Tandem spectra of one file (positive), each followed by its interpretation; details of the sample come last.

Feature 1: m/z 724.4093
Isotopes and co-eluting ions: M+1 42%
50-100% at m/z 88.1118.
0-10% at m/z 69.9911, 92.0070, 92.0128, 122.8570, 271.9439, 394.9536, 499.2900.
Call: No confident match or formula. Retention time: 498 s. CE 30.

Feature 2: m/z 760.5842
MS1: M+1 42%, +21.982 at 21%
50-100% at m/z 184.0735 [C5H15NO4P+].
10-50% at m/z 71.0499 [C4H7O+], 92.0108, 214.8076, 350.3085, 355.3230 [C25H41N+•], 719.0395.
Call: Level 3: PC 34:1 | C42H82NO8P | [M+H]+. Retention time: 498 s. CE 30.

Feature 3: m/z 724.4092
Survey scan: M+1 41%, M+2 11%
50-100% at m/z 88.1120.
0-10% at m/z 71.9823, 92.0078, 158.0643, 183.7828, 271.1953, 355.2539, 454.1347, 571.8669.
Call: Not annotated. Retention time: 504 s. CE 30.

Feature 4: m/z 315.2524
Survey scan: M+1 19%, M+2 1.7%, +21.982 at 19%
50-100% at m/z 121.1004 [C9H13+], 139.1111 [C9H15O+], 203.1276 [C10H19O4+].
10-50% at m/z 81.0702 [C6H9+], 149.0963 [C10H13O+], 157.1227 [C9H17O2+ from *CCCCC(=O)OCCCC], 185.1167 [C10H17O3+], 259.1911.
0-10% at m/z 57.0700 [C4H9+ from *CCCC], 59.0742, 69.0698 [C5H9+], 83.0489 [C5H7O+], 93.0699 [C7H9+], 97.0647 [C6H9O+], 121.8309, 131.0854 [C10H11+], 167.1064 [C10H15O2+], 215.1099, 223.8942.
Call: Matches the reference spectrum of Dibutyl sebacate. Formula C18H34O4, ion [M+H]+, structure C(CCCCCCCC(=O)OCCCC)C(=O)OCCCC. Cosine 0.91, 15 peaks. Retention time: 515 s. CE 30.

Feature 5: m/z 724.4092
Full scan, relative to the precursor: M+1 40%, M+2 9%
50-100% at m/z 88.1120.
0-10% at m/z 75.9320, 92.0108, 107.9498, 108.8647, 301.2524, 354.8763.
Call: No confident match or formula. Retention time: 517 s. CE 30.

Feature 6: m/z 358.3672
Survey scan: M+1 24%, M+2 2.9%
50-100% at m/z 358.3664 [C22H48NO2+ (precursor)].
0-10% at m/z 57.0699 [C4H9+], 70.0650, 88.0754, 102.0911, 106.0858, 340.3557 [C22H46NO+ (loss of H2O)].
Call: Ion formula C22H48NO2+; adduct and structure open. Confidence 1.00. Retention time: 518 s. CE 30.

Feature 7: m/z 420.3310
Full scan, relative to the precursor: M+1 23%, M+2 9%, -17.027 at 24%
50-100% at m/z 171.1374 [C10H19O2+].
10-50% at m/z 57.0699 [C4H9+].
0-10% at m/z 71.0852, 91.8765, 135.9379, 151.9088, 270.8028, 349.6718, 353.3500, 416.8911.
Call: Ion C22H46NO6+, likely [M+NH4]+ of C22H42O6; structure open. Confidence 0.93. Retention time: 518 s. CE 30.
Structure candidates for C22H42O6 [M+NH4]+, most likely first: Triethylene glycol bis(2-ethylhexanoate), CCCCC(CC)C(=O)OCCOCCOCCOC(=O)C(CC)CCCC 0.45 | not listed 0.55

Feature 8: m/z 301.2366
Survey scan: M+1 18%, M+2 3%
50-100% at m/z 139.1114 [C9H15O+], 203.1273 [C10H19O4+ (loss of C7H14)].
10-50% at m/z 81.0695 [C6H9+], 121.1008 [C9H13+], 185.1161 [C10H17O3+], 259.1890 [C14H27O4+ (loss of C3H6)].
0-10% at m/z 92.0095, 97.0647 [C6H9O+], 111.1174 [C8H15+], 149.0955 [C10H13O+], 157.1217 [C9H17O2+], 167.1068, 174.0383, 244.7811.
Call: Ion C17H33O4+, likely [M+H]+ of C17H32O4; structure open. Likely class: Fatty Acyls. Confidence 0.82. Retention time: 520 s. CE 30.
Structure candidates for C17H32O4 [M+H]+, most likely first: 10-O-butyl 1-O-propyl decanedioate, CCCCOC(=O)CCCCCCCCC(=O)OCCC 0.23 | 10-O-(2-methylpropyl) 1-O-propyl decanedioate, CCCOC(=O)CCCCCCCCC(=O)OCC(C)C 0.03 | not listed 0.74

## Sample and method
Sample origin: Mus musculus
Acquired on: Thermo Q Exactive Orbitrap
Preparation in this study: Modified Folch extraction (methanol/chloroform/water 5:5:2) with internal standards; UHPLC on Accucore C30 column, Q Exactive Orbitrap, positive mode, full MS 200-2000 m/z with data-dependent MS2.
Time: 96 h
Genotype: wild type
Material: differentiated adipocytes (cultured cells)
Strain: 3T3-L1
Treatment: even-chain fatty acid mix (FA 16:0, FA 16:1(9Z))
Dose: 100 uM
Title: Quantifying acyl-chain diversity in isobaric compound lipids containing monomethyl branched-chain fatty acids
